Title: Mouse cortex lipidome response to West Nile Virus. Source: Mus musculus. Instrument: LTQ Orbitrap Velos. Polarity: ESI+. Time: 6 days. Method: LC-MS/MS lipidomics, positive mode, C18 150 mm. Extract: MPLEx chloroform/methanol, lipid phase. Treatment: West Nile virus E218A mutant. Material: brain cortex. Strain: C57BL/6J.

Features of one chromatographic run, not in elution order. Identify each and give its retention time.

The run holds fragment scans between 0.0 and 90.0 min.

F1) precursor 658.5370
313.273 = 100 C19H37O3+
95.085 = 19 C7H11+
385.273 = 12 C25H37O3+
109.101 = 10 C8H13+
119.085 = 9 C9H11+
133.101 = 8 C10H13+
91.054 = 8 C7H7+
93.070 = 8 C7H9+
105.070 = 6 C8H9+
145.101 = 6 C11H13+
147.117 = 6 C11H15+
123.117 = 5 C9H15+
293.226 = 4 C22H29+
266.282 = 4
97.101 = 4 C7H13+
311.234 = 4
121.101 = 4 C9H13+
117.070 = 4 C9H9+
171.117 = 4 C13H15+
257.250 = 4
107.085 = 3 C8H11+
131.085 = 3 C10H11+
Result: Lipid DG 16:0_22:6 (C41H68O5, [M+NH4]+), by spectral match. (diacylglycerol). Retention 57.86 min.

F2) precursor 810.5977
751.596 = 100 C45H84O6P+ (CHNO2 lost)
184.064 = 47
793.424 = 19
630.764 = 16
627.726 = 14
648.759 = 11
712.750 = 10
673.746 = 6
752.727 = 5
736.277 = 3
632.770 = 3
618.791 = 3
669.738 = 3
767.166 = 2
208.035 = 2
Result: Composition C46H85NO8P+; not identified further. Likely class: Glycerophospholipids. Retention 78.06 min.

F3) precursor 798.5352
657.520 = 100 C43H70NaO3+ (C2H8NO4P lost)
755.496 = 90 C43H73NaO7P+ (C2H5N lost)
164.008 = 75 C2H8NNaO4P+
120.966 = 58
184.073 = 51
487.221 = 45 C25H37NaO6P+
307.299 = 30 C21H39O+
145.997 = 15 C2H6NNaO3P+
675.530 = 14
185.076 = 11
635.538 = 10
95.085 = 8 C7H11+
445.267 = 8 C21H43NaO6P+
121.101 = 8 C9H13+
414.273 = 8 C20H42NNaO4P+
176.992 = 6 C3H7NaO5P+
798.540 = 6 C45H78NNaO7P+ (precursor)
135.117 = 6 C10H15+
97.065 = 6 C6H9O+
109.101 = 5 C8H13+
93.070 = 5 C7H9+
427.257 = 5 C21H41NaO5P+
Result: Composition C45H78NNaO7P+; not identified further. Likely class: Glycerophospholipids. Retention 57.21 min.

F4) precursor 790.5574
184.073 = 100 C5H15NO4P+
322.346 = 12 C22H44N+
185.076 = 10
294.315 = 6 C20H40N+
649.516 = 6 C36H74O7P+ (C6H7NO3 lost)
186.077 = 3
164.008 = 3
125.000 = 2
Result: Likely formula C42H80NO10P ([M+H]+, ion C42H81NO10P+). Likely class: Glycerophospholipids. Retention 62.26 min.

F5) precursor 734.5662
184.028 = 100 C8H9O3P+•
716.645 = 10
715.789 = 7
551.643 = 5
698.750 = 4
678.759 = 3
547.354 = 3
673.866 = 3
670.817 = 3
675.065 = 3
513.604 = 2
713.301 = 2
468.344 = 2
689.760 = 2
269.255 = 2
Result: Composition C40H81NO8P+; not identified further. Likely class: Glycerophospholipids. Retention 73.90 min.

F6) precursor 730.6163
550.554 = 100 C36H72NO2+ (C6H12O6 lost)
284.294 = 88 C18H38NO+
266.283 = 45 C18H36N+
184.073 = 30 C9H12O4+•
95.085 = 8 C7H11+
302.304 = 8 C18H40NO2+
532.544 = 8 C36H70NO+ (C6H14O7 lost)
109.101 = 7
185.077 = 3
97.101 = 3
123.117 = 3 C9H15+
339.288 = 3
254.284 = 2
125.000 = 2
Result: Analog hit: HexCer 34:0;O2 | [M+H]+ | delta +28.0313 | +C2H4. So [M+H]+ of C42H83NO8. Probably C2H4 more (chain two carbons longer, or two methyls); the site is not known. The scaffold is a hypothesis. Retention 56.64 min.

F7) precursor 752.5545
164.008 = 100 C2H8NNaO4P+
709.514 = 83 C39H75NaO7P+ (C2H5N lost)
361.273 = 76 C23H37O3+
120.966 = 64
389.305 = 54 C25H41O3+
307.299 = 41 C21H39O+
589.555 = 32
392.292 = 30
611.535 = 27 C39H72NaO3+ (C2H8NO4P lost)
441.237 = 27 C21H39NaO6P+
95.085 = 26 C7H11+
121.101 = 22 C9H13+
203.179 = 17 C15H23+
135.117 = 17 C10H15+
294.315 = 17 C20H40N+
109.101 = 16 C8H13+
119.085 = 14 C9H11+
107.085 = 14 C8H11+
93.070 = 13 C7H9+
145.997 = 13 C2H6NNaO3P+
133.101 = 12 C10H13+
97.065 = 11 C6H9O+
Result: Composition C41H80NNaO7P+; not identified further. Likely class: Glycerophospholipids. Another ion of the same compound would help confirm this. Retention 60.61 min.

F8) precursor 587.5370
95.085 = 100 C7H11+
109.101 = 58 C8H13+
121.101 = 56 C9H13+
135.116 = 42 C10H15+
93.070 = 36 C7H9+
107.085 = 34 C8H11+
133.101 = 32 C10H13+
97.101 = 30 C7H13+
119.085 = 24 C9H11+
587.537 = 24 C39H71O3+ (precursor)
123.116 = 23 C9H15+
91.054 = 22 C7H7+
105.070 = 21 C8H9+
97.065 = 21 C6H9O+
305.283 = 20 C21H37O+
149.132 = 13 C11H17+
147.117 = 12 C11H15+
161.132 = 11 C12H17+
123.080 = 10 C8H11O+
95.049 = 8 C6H7O+
137.132 = 8 C10H17+
137.096 = 8 C9H13O+
Result: Ion formula probably C39H71O3+. Retention 57.59 min.
